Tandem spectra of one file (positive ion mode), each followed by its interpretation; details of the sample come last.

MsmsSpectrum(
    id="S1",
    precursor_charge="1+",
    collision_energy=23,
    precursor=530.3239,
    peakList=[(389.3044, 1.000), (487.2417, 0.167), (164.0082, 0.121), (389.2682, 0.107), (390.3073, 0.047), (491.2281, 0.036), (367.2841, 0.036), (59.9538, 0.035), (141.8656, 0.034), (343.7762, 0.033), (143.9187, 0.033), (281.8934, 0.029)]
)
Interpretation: Lipid: LPE 22:4 (C27H48NO7P, [M+H]+). The chain is known only by its carbons and double bonds. Eluted at 282 s.
Peak formulas, by exact mass: 389.2682: C24H37O4+; 389.3044: C25H41O3+

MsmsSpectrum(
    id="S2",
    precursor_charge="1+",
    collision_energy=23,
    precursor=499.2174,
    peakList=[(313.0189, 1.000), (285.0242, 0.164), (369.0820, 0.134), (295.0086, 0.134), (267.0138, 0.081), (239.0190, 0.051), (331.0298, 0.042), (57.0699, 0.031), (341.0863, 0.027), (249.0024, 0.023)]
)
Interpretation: Ion formula probably C24H35O11+. Another ion of the same compound would help confirm this. Confidence 0.50. Eluted at 282 s.
Peak formulas, by exact mass: 239.0190: C10H7O7+; 267.0138: C11H7O8+; 285.0242: C11H9O9+; 313.0189: C12H9O10+; 331.0298: C12H11O11+; 369.0820: C16H17O10+

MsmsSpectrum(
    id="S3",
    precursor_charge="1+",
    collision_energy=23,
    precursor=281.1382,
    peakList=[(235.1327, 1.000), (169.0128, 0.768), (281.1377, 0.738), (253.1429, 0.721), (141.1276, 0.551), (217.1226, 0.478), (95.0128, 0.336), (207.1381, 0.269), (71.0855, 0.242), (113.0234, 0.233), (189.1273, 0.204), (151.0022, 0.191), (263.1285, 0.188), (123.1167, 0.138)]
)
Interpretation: The ion is C15H21O5+. Confidence 1.00. Eluted at 286 s.
Peak formulas, by exact mass: 71.0855: C5H11+; 95.0128: C5H3O2+; 113.0234: C5H5O3+; 123.1167: C9H15+; 141.1276: C9H17O+; 169.0128: C7H5O5+; 189.1273: C13H17O+ (C2H4O4 lost); 207.1381: C13H19O2+ (C2H2O3 lost); 217.1226: C14H17O2+ (CH2O2 + H2O lost); 235.1327: C14H19O3+ (CH2O2 lost); 253.1429: C14H21O4+ (CO lost); 263.1285: C15H19O4+ (H2O lost); 281.1377: C15H21O5+ precursor

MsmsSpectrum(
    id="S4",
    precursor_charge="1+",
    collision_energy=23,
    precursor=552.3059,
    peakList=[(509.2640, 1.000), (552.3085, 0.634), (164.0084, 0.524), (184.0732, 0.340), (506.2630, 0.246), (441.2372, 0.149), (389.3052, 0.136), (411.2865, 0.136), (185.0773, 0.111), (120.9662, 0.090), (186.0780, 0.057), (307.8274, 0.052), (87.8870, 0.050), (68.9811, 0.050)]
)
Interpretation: The ion is C27H48NNaO7P+. Confidence 0.97. Eluted at 287 s.
Peak formulas, by exact mass: 164.0084: C2H8NNaO4P+; 389.3052: C25H41O3+; 411.2865: C25H40NaO3+; 441.2372: C21H39NaO6P+; 506.2630: C25H42NNaO6P+ (C2H6O lost); 509.2640: C25H43NaO7P+ (C2H5N lost); 552.3085: C27H48NNaO7P+ precursor

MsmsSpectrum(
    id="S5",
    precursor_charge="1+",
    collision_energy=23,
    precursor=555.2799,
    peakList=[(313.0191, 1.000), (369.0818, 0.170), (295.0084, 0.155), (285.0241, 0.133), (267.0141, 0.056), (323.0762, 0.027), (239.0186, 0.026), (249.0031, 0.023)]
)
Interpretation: Ion formula probably C28H43O11+. Confidence 0.50. Eluted at 289 s.
Peak formulas, by exact mass: 267.0141: C11H7O8+; 285.0241: C11H9O9+; 295.0084: C12H7O9+; 313.0191: C12H9O10+; 369.0818: C16H17O10+

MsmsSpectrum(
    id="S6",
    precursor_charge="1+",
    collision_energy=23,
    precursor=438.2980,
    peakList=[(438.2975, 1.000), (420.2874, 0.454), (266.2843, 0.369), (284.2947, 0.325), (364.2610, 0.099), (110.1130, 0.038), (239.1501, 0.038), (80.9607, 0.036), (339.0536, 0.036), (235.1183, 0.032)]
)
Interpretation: [M+H]+ of LPE O-16:1, C21H44NO6P. Confidence 0.92. Eluted at 291 s.
Peak formulas, by exact mass: 266.2843: C18H36N+; 284.2947: C18H38NO+; 364.2610: C18H39NO4P+ (C3H6O2 lost); 420.2874: C21H43NO5P+ (H2O lost); 438.2975: C21H45NO6P+ precursor

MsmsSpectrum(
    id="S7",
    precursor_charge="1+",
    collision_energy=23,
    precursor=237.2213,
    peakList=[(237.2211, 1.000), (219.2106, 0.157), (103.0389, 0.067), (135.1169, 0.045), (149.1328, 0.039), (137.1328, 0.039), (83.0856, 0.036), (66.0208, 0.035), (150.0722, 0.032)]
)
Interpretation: The ion is C16H29O+. Confidence 1.00. Eluted at 298 s.
Peak formulas, by exact mass: 83.0856: C6H11+; 135.1169: C10H15+; 137.1328: C10H17+; 149.1328: C11H17+ (C5H12O lost); 219.2106: C16H27+ (H2O lost); 237.2211: C16H29O+ precursor

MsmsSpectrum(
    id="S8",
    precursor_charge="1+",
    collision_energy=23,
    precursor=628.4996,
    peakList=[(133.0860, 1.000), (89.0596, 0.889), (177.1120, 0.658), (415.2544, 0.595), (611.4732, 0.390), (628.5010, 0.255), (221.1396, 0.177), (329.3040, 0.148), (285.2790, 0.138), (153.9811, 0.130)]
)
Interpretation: Ion C32H70NO10+, likely [M+NH4]+ of C32H66O10; structure open. Confidence 0.94. Eluted at 298 s.
Peak formulas, by exact mass: 89.0596: C4H9O2+; 133.0860: C6H13O3+; 177.1120: C8H17O4+; 285.2790: C18H37O2+; 329.3040: C20H41O3+; 415.2544: C18H39O10+; 611.4732: C32H67O10+ (NH3 lost); 628.5010: C32H70NO10+ precursor
Structure candidates for C32H66O10 [M+NH4]+, most likely first: CCCCCCCCCCCCCCOCCOCCOCCOCCOCCOCCOCCOCCOCCO 47%; not listed 53%

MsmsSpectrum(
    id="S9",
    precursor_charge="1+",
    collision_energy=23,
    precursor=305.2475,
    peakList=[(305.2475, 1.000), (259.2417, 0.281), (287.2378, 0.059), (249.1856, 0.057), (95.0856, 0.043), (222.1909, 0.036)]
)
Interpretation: The ion is C20H33O2+. Likely class: Prenol lipids. Confidence 1.00. Eluted at 299 s.
Peak formulas, by exact mass: 95.0856: C7H11+; 249.1856: C16H25O2+ (C4H8 lost); 259.2417: C19H31+ (CH2O2 lost); 287.2378: C20H31O+ (H2O lost); 305.2475: C20H33O2+ precursor
Structure candidates for C20H32O2 [M+H]+, most likely first: 8-Abietenic acid, CC(C)C1CCC2=C(CCC3C(C)(C(=O)O)CCCC23C)C1 26%; 8(14)-Abietenic acid, CC(C)C1C=C2CCC3C(C)(C(=O)O)CCCC3(C)C2CC1 8%; CCC1(C)CCC2(C)C(CCC3C4(C)CCCC32OC4=O)C1 6%; not listed 60%

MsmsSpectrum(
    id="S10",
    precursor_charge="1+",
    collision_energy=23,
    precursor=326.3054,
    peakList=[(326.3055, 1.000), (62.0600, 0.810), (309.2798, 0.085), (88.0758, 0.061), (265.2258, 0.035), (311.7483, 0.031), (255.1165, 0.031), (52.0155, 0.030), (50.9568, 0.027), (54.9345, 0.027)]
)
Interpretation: Lipid: NAE 18:1 (C20H39NO2, [M+H]+). Eluted at 307 s.
Peak formulas, by exact mass: 62.0600: C2H8NO+; 88.0758: C4H10NO+; 326.3055: C20H40NO2+ precursor

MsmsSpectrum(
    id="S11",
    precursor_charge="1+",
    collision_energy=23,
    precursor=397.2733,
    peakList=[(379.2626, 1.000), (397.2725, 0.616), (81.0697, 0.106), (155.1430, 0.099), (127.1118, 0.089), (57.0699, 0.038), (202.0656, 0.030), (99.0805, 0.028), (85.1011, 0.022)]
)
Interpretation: Level 4: C26H37O3+. Eluted at 310 s.
Peak formulas, by exact mass: 81.0697: C6H9+; 127.1118: C8H15O+; 155.1430: C10H19O+; 379.2626: C26H35O2+ (H2O lost); 397.2725: C26H37O3+ precursor

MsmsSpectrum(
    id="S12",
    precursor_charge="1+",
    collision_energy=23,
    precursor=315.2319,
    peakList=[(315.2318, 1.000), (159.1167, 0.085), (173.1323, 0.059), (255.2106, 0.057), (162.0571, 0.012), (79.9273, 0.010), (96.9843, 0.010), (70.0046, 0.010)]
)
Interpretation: Ion C21H31O2+, likely [M+H]+ of C21H30O2; structure open. Likely class: Prenol lipids. Confidence 0.92. Eluted at 332 s.
Peak formulas, by exact mass: 159.1167: C12H15+; 173.1323: C13H17+; 255.2106: C19H27+ (C2H4O2 lost); 315.2318: C21H31O2+ precursor
Structure candidates for C21H30O2 [M+H]+, most likely first: Methyl dehydroabietate, COC(=O)C1(C)CCCC2(C)c3ccc(C(C)C)cc3CCC12 49%; Cc1c(C(C)C)ccc2c1CCC1C(C)(C(=O)O)CCCC21C 6%; not listed 45%

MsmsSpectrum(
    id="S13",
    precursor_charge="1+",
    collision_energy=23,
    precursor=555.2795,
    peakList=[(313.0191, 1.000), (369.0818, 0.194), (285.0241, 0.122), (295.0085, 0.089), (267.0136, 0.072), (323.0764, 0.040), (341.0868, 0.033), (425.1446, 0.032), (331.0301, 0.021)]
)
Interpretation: Ion formula probably C28H43O11+. Confidence 0.50. Eluted at 340 s.
Peak formulas, by exact mass: 267.0136: C11H7O8+; 285.0241: C11H9O9+; 295.0085: C12H7O9+; 313.0191: C12H9O10+; 323.0764: C15H15O8+; 369.0818: C16H17O10+

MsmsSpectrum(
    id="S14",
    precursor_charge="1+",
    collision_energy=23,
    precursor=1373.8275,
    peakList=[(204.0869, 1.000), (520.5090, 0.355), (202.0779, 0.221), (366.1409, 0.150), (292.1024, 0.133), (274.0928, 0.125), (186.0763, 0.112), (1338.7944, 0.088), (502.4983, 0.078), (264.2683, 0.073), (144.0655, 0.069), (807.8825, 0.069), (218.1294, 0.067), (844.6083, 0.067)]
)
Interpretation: Ion C65H121N4O26+, likely [M+NH4]+ of C65H117N3O26; structure open. Confidence 0.93. Eluted at 357 s.
Peak formulas, by exact mass: 144.0655: C6H10NO3+; 186.0763: C8H12NO4+; 202.0779: C16H10+•; 204.0869: C8H14NO5+; 218.1294: C12H16N3O+; 264.2683: C18H34N+; 274.0928: C11H16NO7+; 292.1024: C11H18NO8+; 502.4983: C34H64NO+
Structure candidates for C65H117N3O26 [M+NH4]+, most likely first: GM2 d18:1/16:0, CCCCCCCCCCCCCC=CC(O)C(COC1OC(CO)C(OC2OC(CO)C(OC3OC(CO)C(O)C(O)C3NC(C)=O)C(OC3(C(=O)O)CC(O)C(NC(C)=O)C(C(O)C(O)CO)O3)C2O)C(O)C1O)NC(=O)CCCCCCCCCCCCCCC 44%; GM2 d20:1/14:0, CCCCCCCCCCCCCCCC=CC(O)C(COC1OC(CO)C(OC2OC(CO)C(OC3OC(CO)C(O)C(O)C3NC(C)=O)C(OC3(C(=O)O)CC(O)C(NC(C)=O)C(C(O)C(O)CO)O3)C2O)C(O)C1O)NC(=O)CCCCCCCCCCCCC 6%; not listed 50%

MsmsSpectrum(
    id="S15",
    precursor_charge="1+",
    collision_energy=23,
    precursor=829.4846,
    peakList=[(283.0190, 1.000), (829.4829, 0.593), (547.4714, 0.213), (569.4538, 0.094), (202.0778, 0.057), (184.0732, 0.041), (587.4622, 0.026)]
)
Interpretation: [M+Na]+ of PI 32:2, C41H75O13P. Confidence 0.96. Eluted at 362 s.
Peak formulas, by exact mass: 283.0190: C6H13NaO9P+; 547.4714: C35H63O4+; 829.4829: C41H75NaO13P+ precursor

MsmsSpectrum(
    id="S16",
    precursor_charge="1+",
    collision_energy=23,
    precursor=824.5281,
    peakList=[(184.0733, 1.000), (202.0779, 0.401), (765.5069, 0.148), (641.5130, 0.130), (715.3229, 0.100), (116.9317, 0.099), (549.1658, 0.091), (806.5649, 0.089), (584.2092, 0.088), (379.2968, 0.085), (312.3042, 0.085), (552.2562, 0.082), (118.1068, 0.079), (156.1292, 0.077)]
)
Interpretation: The ion is C41H79NO13P+. Likely class: Glycerophospholipids. Another ion of the same compound would help confirm this. Confidence 0.94. Eluted at 362 s.
Peak formulas, by exact mass: 184.0733: C5H15NO4P+; 379.2968: C20H44O4P+; 552.2562: C24H43NO11P+; 641.5130: C34H74O8P+

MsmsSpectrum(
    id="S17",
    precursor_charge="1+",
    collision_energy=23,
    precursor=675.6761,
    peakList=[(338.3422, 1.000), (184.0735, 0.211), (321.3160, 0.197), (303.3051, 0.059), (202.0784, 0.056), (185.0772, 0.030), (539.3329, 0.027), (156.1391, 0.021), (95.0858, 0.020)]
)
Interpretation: The ion is C44H87N2O2+. Confidence 0.98. Eluted at 363 s.
Peak formulas, by exact mass: 303.3051: C22H39+; 321.3160: C22H41O+; 338.3422: C22H44NO+

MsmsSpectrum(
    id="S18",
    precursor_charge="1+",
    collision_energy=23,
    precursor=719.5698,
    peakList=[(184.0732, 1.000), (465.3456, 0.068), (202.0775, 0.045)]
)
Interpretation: Ion C39H80N2O7P+, likely [M+H]+ of C39H79N2O7P; structure open. Confidence 0.91. Eluted at 369 s.
Peak formulas, by exact mass: 184.0732: C5H15NO4P+; 465.3456: C23H50N2O5P+

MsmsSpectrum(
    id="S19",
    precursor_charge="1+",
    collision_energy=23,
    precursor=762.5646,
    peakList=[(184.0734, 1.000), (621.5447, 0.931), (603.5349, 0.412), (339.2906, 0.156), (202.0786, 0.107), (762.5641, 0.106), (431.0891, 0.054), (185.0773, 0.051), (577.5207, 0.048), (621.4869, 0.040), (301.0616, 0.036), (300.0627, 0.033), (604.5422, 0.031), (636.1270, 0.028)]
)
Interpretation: The ion is C41H81NO9P+. Confidence 0.96. Eluted at 376 s.
Peak formulas, by exact mass: 184.0734: C5H15NO4P+; 603.5349: C39H71O4+; 621.5447: C39H73O5+; 762.5641: C41H81NO9P+ precursor

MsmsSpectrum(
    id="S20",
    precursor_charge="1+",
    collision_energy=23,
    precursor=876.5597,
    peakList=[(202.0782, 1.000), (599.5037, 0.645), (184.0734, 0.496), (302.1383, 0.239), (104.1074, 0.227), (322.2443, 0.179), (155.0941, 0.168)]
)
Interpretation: The ion is C45H83NO13P+. Another ion of the same compound would help confirm this. Confidence 0.94. Eluted at 381 s.
Peak formulas, by exact mass: 104.1074: C5H14NO+; 184.0734: C5H15NO4P+; 302.1383: C17H20NO4+; 599.5037: C39H67O4+

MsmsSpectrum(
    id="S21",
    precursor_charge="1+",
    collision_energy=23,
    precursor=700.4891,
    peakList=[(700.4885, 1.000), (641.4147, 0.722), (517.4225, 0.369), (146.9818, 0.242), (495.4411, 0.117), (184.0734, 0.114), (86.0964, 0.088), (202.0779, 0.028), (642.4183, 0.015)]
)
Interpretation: Lipid PC 28:0 (C36H72NO8P, [M+Na]+), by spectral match. Eluted at 385 s.
Peak formulas, by exact mass: 86.0964: C5H12N+; 146.9818: C2H5NaO4P+; 495.4411: C31H59O4+; 517.4225: C31H58NaO4+; 641.4147: C33H63NaO8P+ (C3H9N lost); 700.4885: C36H72NNaO8P+ precursor

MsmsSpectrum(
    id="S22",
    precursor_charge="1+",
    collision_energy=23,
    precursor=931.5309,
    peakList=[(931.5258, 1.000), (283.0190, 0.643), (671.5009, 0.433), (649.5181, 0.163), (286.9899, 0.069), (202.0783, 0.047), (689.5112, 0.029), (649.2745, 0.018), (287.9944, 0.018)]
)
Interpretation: Ion C49H81NaO13P+, likely [M+Na]+ of C49H81O13P; structure open. Confidence 0.96. Eluted at 386 s.
Peak formulas, by exact mass: 283.0190: C6H13NaO9P+; 931.5258: C49H81NaO13P+ precursor

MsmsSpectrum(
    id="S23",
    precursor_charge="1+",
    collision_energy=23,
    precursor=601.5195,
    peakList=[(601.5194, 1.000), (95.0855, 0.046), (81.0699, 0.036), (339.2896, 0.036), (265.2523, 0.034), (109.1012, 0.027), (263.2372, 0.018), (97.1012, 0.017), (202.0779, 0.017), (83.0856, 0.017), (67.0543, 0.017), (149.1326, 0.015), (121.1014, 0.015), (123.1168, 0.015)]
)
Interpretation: The ion is C39H69O4+. Likely class: Glycerolipids. Confidence 1.00. Eluted at 388 s.
Peak formulas, by exact mass: 67.0543: C5H7+; 81.0699: C6H9+; 83.0856: C6H11+; 95.0855: C7H11+; 97.1012: C7H13+; 109.1012: C8H13+; 121.1014: C9H13+; 123.1168: C9H15+; 149.1326: C11H17+; 263.2372: C18H31O+; 265.2523: C18H33O+; 339.2896: C21H39O3+; 601.5194: C39H69O4+ precursor

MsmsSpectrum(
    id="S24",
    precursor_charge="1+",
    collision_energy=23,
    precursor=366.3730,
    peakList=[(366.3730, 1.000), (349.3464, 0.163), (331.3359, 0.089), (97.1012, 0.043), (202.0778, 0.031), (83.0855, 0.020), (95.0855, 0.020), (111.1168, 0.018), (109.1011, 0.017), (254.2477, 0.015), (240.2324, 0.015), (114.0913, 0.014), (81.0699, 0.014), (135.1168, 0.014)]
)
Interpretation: The ion is C24H48NO+. Confidence 0.99. Eluted at 389 s.
Peak formulas, by exact mass: 81.0699: C6H9+; 83.0855: C6H11+; 95.0855: C7H11+; 97.1012: C7H13+; 109.1011: C8H13+; 111.1168: C8H15+; 114.0913: C6H12NO+; 135.1168: C10H15+; 240.2324: C15H30NO+; 254.2477: C16H32NO+; 331.3359: C24H43+ (H2O + NH3 lost); 349.3464: C24H45O+ (NH3 lost); 366.3730: C24H48NO+ precursor

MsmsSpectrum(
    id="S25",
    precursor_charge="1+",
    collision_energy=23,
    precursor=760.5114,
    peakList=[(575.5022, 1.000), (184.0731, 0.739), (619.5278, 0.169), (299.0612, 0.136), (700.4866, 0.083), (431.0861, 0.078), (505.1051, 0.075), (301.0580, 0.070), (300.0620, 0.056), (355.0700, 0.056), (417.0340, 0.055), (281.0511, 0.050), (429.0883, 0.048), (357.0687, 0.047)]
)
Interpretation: [M+H]+ of PS 34:2, C40H74NO10P. Confidence 0.91. Eluted at 391 s.
Peak formulas, by exact mass: 184.0731: C5H15NO4P+; 575.5022: C37H67O4+; 619.5278: C39H71O5+

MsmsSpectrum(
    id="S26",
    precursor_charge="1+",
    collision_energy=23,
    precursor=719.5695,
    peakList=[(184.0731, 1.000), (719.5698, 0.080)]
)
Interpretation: Ion C39H80N2O7P+, likely [M+H]+ of C39H79N2O7P; structure open. Confidence 0.91. Eluted at 392 s.
Peak formulas, by exact mass: 184.0731: C5H15NO4P+; 719.5698: C39H80N2O7P+ precursor

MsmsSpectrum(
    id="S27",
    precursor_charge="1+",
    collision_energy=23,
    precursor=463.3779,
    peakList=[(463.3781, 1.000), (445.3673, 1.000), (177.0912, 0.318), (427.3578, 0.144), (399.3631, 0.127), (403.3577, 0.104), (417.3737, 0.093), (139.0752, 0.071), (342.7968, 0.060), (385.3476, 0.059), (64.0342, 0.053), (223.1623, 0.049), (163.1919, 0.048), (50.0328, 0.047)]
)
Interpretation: Ion C29H51O4+, likely [M+H]+ of C29H50O4; structure open. Confidence 0.85. Eluted at 393 s.
Peak formulas, by exact mass: 139.0752: C8H11O2+; 177.0912: C11H13O2+; 399.3631: C28H47O+ (CH2O2 + H2O lost); 403.3577: C27H47O2+ (C2H4O2 lost); 417.3737: C28H49O2+ (CH2O2 lost); 427.3578: C29H47O2+ (2 H2O lost); 445.3673: C29H49O3+ (H2O lost); 463.3781: C29H51O4+ precursor
Structure candidates for C29H50O4 [M+H]+, most likely first: CC1=C(C)C(=O)C2(CCC(C)(O)CCCC(C)CCCC(C)CCCC(C)C)OC2(C)C1=O 12%; Alpha-Tocospiro A, CC(=O)C1(O)C(C)=C(C)C(=O)C12CCC(C)(CCCC(C)CCCC(C)CCCC(C)C)O2 11%; CC1=C(CCC(C)(O)CCCC(C)CCCC(C)CCCC(C)C)C(=O)C2(C)OC2(C)C1=O 11%; CC(=O)C12OC(C)(CCCC(C)CCCC(C)CCCC(C)C)CCC1(O)C(=O)C(C)=C2C 5%; CC1=C2CCC(C)(CCCC(C)CCCC(C)CCCC(C)C)OC23OC3(C)C(C)(O)C1=O 3%; not listed 58%

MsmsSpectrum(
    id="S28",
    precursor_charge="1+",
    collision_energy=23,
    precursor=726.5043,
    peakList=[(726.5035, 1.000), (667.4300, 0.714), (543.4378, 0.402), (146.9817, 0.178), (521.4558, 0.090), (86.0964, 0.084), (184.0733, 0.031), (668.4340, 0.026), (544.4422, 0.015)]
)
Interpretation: The ion is C38H74NNaO8P+. Confidence 0.98. Eluted at 393 s.
Peak formulas, by exact mass: 86.0964: C5H12N+; 146.9817: C2H5NaO4P+; 521.4558: C33H61O4+; 543.4378: C33H60NaO4+; 667.4300: C35H65NaO8P+ (C3H9N lost); 726.5035: C38H74NNaO8P+ precursor

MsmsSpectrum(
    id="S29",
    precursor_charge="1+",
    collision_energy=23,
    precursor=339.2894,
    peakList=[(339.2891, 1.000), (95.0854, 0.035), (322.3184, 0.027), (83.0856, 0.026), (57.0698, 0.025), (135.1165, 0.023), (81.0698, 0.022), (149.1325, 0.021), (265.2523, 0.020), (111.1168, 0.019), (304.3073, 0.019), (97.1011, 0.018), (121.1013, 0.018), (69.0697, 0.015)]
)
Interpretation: Ion C21H39O3+, likely [M+H-H2O]+ of C21H40O4; structure open. Confidence 0.91. Eluted at 393 s.
Peak formulas, by exact mass: 57.0698: C4H9+; 69.0697: C5H9+; 81.0698: C6H9+; 83.0856: C6H11+; 95.0854: C7H11+; 97.1011: C7H13+; 111.1168: C8H15+; 121.1013: C9H13+; 135.1165: C10H15+; 149.1325: C11H17+; 265.2523: C18H33O+ (C3H6O2 lost); 339.2891: C21H39O3+ precursor

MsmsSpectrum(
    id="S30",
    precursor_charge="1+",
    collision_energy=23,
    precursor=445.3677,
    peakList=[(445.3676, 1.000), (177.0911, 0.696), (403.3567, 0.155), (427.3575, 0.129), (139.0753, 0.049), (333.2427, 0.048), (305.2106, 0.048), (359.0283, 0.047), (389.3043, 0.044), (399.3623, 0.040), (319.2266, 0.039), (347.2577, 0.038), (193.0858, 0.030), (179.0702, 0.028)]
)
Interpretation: The ion is C29H49O3+. Confidence 0.98. Eluted at 394 s.
Peak formulas, by exact mass: 139.0753: C8H11O2+; 177.0911: C11H13O2+; 179.0702: C10H11O3+; 193.0858: C11H13O3+; 305.2106: C19H29O3+; 319.2266: C20H31O3+; 333.2427: C21H33O3+; 347.2577: C22H35O3+ (C7H14 lost); 389.3043: C25H41O3+ (C4H8 lost); 399.3623: C28H47O+ (CH2O2 lost); 403.3567: C27H47O2+ (C2H2O lost); 427.3575: C29H47O2+ (H2O lost); 445.3676: C29H49O3+ precursor

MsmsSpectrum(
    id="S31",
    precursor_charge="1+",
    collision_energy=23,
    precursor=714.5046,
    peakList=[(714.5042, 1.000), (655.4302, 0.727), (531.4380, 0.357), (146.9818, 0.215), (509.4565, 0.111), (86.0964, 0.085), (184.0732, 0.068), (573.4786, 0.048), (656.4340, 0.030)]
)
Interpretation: The ion is C37H74NNaO8P+. Confidence 0.97. Eluted at 400 s.
Peak formulas, by exact mass: 86.0964: C5H12N+; 146.9818: C2H5NaO4P+; 509.4565: C32H61O4+; 531.4380: C32H60NaO4+; 655.4302: C34H65NaO8P+ (C3H9N lost); 714.5042: C37H74NNaO8P+ precursor

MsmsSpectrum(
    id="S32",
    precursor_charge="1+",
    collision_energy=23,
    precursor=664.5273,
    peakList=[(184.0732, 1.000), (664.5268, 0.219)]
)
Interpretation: [M+H]+ of PC O-28:0, C36H74NO7P. Confidence 0.95. Eluted at 406 s.
Peak formulas, by exact mass: 184.0732: C5H15NO4P+; 664.5268: C36H75NO7P+ precursor

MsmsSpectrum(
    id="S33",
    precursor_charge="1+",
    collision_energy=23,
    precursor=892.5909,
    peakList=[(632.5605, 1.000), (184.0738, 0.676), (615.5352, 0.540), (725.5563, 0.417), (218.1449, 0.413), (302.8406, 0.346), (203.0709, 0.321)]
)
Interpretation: Ion formula probably C46H87NO13P+. Another ion of the same compound would help confirm this. Confidence 0.76. Eluted at 412 s.
Peak formulas, by exact mass: 184.0738: C5H15NO4P+; 203.0709: C12H11O3+; 615.5352: C40H71O4+; 632.5605: C40H74NO4+; 725.5563: C42H77O9+

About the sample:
Organism or sample type: Homo sapiens
Instrument: Thermo Orbitrap Exploris 240
Study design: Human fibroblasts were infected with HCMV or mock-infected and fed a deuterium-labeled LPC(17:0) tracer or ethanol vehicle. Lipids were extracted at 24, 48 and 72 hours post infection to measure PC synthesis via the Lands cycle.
Sample metadata: strain: HFF-hTERT fibroblasts; treatment: HCMV infection (TB40/E-GFP); time: 72 hours post infection; material: cultured fibroblast cells; chromatography: Reversed phase; Phenomenex Kinetex C18 (100 x 2.1mm,2.6um)
Dataset: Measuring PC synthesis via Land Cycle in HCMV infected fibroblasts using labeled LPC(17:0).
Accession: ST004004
